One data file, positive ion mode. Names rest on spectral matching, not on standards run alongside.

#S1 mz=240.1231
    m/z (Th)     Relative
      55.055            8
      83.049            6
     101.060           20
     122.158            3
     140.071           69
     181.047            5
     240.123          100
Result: Ion formula C12H18NO4+; adduct and structure open. Confidence 0.99. Retention time: 1.2 min.
Annotated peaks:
  240.123 = C12H18NO4+ precursor
  140.071 = C7H10NO2+
  101.060 = C5H9O2+
  83.049 = C5H7O+
  55.055 = C4H7+
Candidates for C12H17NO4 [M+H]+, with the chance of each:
  CCc1c(O)c(=O)ccn1CCCCC(=O)O (in silico) (0.17)
  none of these (0.83)

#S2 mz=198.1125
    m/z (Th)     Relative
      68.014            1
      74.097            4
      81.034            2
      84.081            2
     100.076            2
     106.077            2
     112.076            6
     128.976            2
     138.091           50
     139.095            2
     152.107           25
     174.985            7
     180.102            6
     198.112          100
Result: Ion formula C10H16NO3+; adduct and structure open. Confidence 1.00. Retention time: 0.6 min.
Annotated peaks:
  198.112 = C10H16NO3+ precursor
  180.102 = C10H14NO2+
  152.107 = C9H14NO+
  138.091 = C8H12NO+
  112.076 = C6H10NO+
  100.076 = C5H10NO+
  81.034 = C5H5O+
  74.097 = C4H12N+

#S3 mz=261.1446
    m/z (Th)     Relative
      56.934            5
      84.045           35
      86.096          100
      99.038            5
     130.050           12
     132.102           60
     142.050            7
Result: gamma-Glutamylleucine, C11H20N2O5, [M+H]+, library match (level 2). SMILES CC(C)CC(N=C(O)CCC(N)C(=O)O)C(=O)O Isomers are not excluded. Class: Carboxylic acids and derivatives. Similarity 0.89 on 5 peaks. Retention time: 1.0 min.
Annotated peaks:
  142.050 = C6H8NO3+
  132.102 = C6H14NO2+
  130.050 = C5H8NO3+
  86.096 = C5H12N+
  84.045 = C4H6NO+

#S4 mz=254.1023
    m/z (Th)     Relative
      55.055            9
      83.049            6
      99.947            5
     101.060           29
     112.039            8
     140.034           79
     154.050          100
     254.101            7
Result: Ion formula C12H16NO5+; adduct and structure open. Class: Pyridines and derivatives. Confidence 0.99. Retention time: 0.9 min.
Annotated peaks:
  254.101 = C12H16NO5+ precursor
  154.050 = C7H8NO3+
  140.034 = C6H6NO3+
  112.039 = C5H6NO2+
  101.060 = C5H9O2+
  83.049 = C5H7O+
  55.055 = C4H7+

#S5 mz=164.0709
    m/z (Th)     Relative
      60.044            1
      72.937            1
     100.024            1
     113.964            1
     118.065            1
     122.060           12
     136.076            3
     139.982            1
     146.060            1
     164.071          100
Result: C9H10NO2+; most likely C9H9NO2 as [M+H]+. No structure assigned. Confidence 0.79. Retention time: 2.5 min.
Annotated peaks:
  164.071 = C9H10NO2+ precursor
  146.060 = C9H8NO+
  136.076 = C8H10NO+
  122.060 = C7H8NO+
  118.065 = C8H8N+
  60.044 = C2H6NO+
Candidates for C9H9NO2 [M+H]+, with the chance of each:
  7-Hydroxy-3,4-dihydrocarbostyril, O=C1CCc2ccc(O)cc2N1 (0.06)
  O=C1CCc2cc(O)ccc2N1 (0.03)
  O=C1CCc2cccc(O)c2N1 (0.03)
  none of these (0.88)

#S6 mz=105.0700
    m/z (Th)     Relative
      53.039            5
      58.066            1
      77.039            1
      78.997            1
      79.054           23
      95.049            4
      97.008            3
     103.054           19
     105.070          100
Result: Ion formula C8H9+; adduct and structure open. Confidence 1.00. Retention time: 0.6 min.
Annotated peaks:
  105.070 = C8H9+ precursor
  79.054 = C6H7+
  53.039 = C4H5+

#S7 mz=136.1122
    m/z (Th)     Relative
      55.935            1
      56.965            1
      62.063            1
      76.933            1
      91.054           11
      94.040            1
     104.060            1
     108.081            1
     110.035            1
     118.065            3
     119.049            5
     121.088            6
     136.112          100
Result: Ion formula C9H14N+; adduct and structure open. Confidence 1.00. Retention time: 0.6 min.
Annotated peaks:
  136.112 = C9H14N+ precursor
  121.088 = C8H11N+•
  108.081 = C7H10N+
  91.054 = C7H7+

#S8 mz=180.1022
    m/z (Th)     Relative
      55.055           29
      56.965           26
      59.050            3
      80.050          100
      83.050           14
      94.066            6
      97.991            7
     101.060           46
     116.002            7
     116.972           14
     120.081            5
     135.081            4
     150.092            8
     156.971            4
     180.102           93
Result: Ion formula C10H14NO2+; adduct and structure open. Confidence 1.00. Retention time: 2.3 min.
Annotated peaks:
  180.102 = C10H14NO2+ precursor
  150.092 = C9H12NO+
  135.081 = C9H11O+
  120.081 = C8H10N+
  101.060 = C5H9O2+
  94.066 = C6H8N+
  83.050 = C5H7O+
  80.050 = C5H6N+
  55.055 = C4H7+
Candidates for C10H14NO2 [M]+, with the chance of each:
  carboxybutylpyridinium, O=C(O)CCCC[n+]1ccccc1 (0.29)
  none of these (0.71)

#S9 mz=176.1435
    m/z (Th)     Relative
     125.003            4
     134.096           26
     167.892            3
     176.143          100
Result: Ion formula C12H18N+; adduct and structure open. Confidence 0.98. Retention time: 1.5 min.
Annotated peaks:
  176.143 = C12H18N+ precursor
  134.096 = C9H12N+

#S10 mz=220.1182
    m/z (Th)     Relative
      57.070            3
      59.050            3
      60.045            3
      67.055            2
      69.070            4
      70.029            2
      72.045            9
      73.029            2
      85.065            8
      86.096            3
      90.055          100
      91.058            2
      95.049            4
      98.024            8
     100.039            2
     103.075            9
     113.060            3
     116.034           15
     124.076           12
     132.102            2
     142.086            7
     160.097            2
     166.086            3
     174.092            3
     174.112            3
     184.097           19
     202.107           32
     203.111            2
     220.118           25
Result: [M+H]+ of pantothenic acid (C9H17NO5); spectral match. CC(C)(CO)C(O)C(=O)NCCC(=O)O. (Organooxygen compounds). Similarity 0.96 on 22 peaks. Retention time: 0.5 min.
Annotated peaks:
  220.118 = C9H18NO5+ precursor
  202.107 = C9H16NO4+
  184.097 = C9H14NO3+
  174.112 = C8H16NO3+
  166.086 = C9H12NO2+
  160.097 = C7H14NO3+ (piece *CNC(=O)C(O)C(C)(C)CO)
  142.086 = C7H12NO2+
  124.076 = C7H10NO+
  116.034 = C4H6NO3+ (piece *C(=O)NCCC(=O)O)
  113.060 = C6H9O2+
  103.075 = C5H11O2+ (piece *C(O)C(C)(C)CO)
  100.039 = C4H6NO2+
  98.024 = C4H4NO2+
  95.049 = C6H7O+
  90.055 = C3H8NO2+
  86.096 = C5H12N+
  85.065 = C5H9O+
  73.029 = C3H5O2+
  72.045 = C3H6NO+
  70.029 = C3H4NO+
  69.070 = C5H9+
  67.055 = C5H7+
  59.050 = C3H7O+
  57.070 = C4H9+

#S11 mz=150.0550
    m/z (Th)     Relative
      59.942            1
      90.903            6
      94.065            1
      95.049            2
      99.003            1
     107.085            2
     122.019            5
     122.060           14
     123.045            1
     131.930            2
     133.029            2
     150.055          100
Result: Ion formula C8H8NO2+; adduct and structure open. Confidence 1.00. Retention time: 0.7 min.
Annotated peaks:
  150.055 = C8H8NO2+ precursor
  133.029 = C8H5O2+
  122.060 = C7H8NO+
  95.049 = C6H7O+
  94.065 = C6H8N+

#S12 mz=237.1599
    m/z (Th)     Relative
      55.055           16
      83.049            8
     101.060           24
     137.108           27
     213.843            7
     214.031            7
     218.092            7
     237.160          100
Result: Ion formula C13H21N2O2+; adduct and structure open. Confidence 0.98. Retention time: 0.9 min.
Annotated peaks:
  237.160 = C13H21N2O2+ precursor
  137.108 = C8H13N2+
  101.060 = C5H9O2+
  83.049 = C5H7O+
  55.055 = C4H7+

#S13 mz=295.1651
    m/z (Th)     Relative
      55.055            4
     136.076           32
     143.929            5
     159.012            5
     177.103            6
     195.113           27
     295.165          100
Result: Ion formula C15H23N2O4+; adduct and structure open. Confidence 0.99. Retention time: 1.9 min.
Annotated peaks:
  295.165 = C15H23N2O4+ precursor
  195.113 = C10H15N2O2+
  177.103 = C10H13N2O+
  136.076 = C8H10NO+
  55.055 = C4H7+

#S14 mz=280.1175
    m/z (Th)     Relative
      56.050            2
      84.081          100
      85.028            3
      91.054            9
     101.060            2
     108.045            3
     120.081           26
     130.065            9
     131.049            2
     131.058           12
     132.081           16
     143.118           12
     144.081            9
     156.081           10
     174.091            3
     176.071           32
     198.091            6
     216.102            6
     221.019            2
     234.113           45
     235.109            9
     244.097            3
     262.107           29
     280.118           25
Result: Ion formula C14H18NO5+; adduct and structure open. Confidence 0.93. Retention time: 0.5 min.
Annotated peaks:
  280.118 = C14H18NO5+ precursor
  262.107 = C14H16NO4+
  234.113 = C13H16NO3+
  216.102 = C13H14NO2+
  198.091 = C13H12NO+
  176.071 = C10H10NO2+
  156.081 = C11H10N+
  144.081 = C10H10N+
  132.081 = C9H10N+
  130.065 = C9H8N+
  120.081 = C8H10N+
  91.054 = C7H7+
  84.081 = C5H10N+

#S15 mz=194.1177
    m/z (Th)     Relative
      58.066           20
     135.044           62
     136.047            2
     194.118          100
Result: C11H16NO2+; most likely C11H15NO2 as [M+H]+. No structure assigned. Confidence 0.91. Retention time: 2.0 min.
Annotated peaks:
  194.118 = C11H16NO2+ precursor
  135.044 = C8H7O2+
  58.066 = C3H8N+
Candidates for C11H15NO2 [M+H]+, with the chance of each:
  1,3-Benzodioxolylbutanamine, CCC(N)Cc1ccc2c(c1)OCO2 (0.22)
  3-[[ethyl(methyl)amino]methyl]benzoic acid, CCN(C)Cc1cccc(C(=O)O)c1 (0.05)
  none of these (0.73)

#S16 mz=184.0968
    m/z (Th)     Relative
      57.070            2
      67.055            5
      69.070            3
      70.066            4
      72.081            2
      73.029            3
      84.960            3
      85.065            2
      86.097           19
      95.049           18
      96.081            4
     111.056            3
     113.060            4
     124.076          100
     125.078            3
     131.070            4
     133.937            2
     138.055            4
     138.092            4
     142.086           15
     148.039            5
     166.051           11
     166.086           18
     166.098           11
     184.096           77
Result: Ion formula C9H14NO3+; adduct and structure open. Confidence 1.00. Retention time: 0.5 min.
Annotated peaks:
  184.096 = C9H14NO3+ precursor
  166.086 = C9H12NO2+
  142.086 = C7H12NO2+
  138.092 = C8H12NO+
  131.070 = C6H11O3+
  124.076 = C7H10NO+
  113.060 = C6H9O2+
  96.081 = C6H10N+
  95.049 = C6H7O+
  86.097 = C5H12N+
  70.066 = C4H8N+
  67.055 = C5H7+

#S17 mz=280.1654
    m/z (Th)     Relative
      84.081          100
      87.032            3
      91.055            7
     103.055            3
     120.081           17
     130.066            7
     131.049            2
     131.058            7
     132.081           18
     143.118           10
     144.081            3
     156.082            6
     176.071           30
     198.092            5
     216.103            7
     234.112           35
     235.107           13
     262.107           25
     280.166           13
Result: Ion formula C14H22N3O3+; adduct and structure open. Confidence 0.98. Retention time: 0.5 min.
Annotated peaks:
  280.166 = C14H22N3O3+ precursor
  235.107 = C12H15N2O3+
  234.112 = C13H16NO3+
  216.103 = C13H14NO2+
  198.092 = C13H12NO+
  176.071 = C10H10NO2+
  156.082 = C11H10N+
  143.118 = C7H15N2O+
  132.081 = C9H10N+
  130.066 = C9H8N+
  120.081 = C8H10N+
  91.055 = C7H7+
  84.081 = C5H10N+

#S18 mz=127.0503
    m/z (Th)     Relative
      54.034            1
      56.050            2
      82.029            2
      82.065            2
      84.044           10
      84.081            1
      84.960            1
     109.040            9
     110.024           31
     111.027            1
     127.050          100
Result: Level 2: Thymine | C5H6N2O2 | [M+H]+ | Cc1cnc(O)nc1O. Belongs to Organoheterocyclic compounds / Diazines. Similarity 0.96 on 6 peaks. Retention time: 0.5 min.
Annotated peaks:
  127.050 = C5H7N2O2+ precursor
  110.024 = C5H4NO2+
  109.040 = C5H5N2O+
  84.044 = C4H6NO+
  82.029 = C4H4NO+
  56.050 = C3H6N+
  54.034 = C3H4N+

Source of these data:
Sample origin: Rattus
MS platform: Q Exactive
Preparation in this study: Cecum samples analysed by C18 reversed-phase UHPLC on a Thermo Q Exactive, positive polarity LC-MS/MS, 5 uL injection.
Material: cecum
Method: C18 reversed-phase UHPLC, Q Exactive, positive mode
Dataset: SEED - Rat Cecum
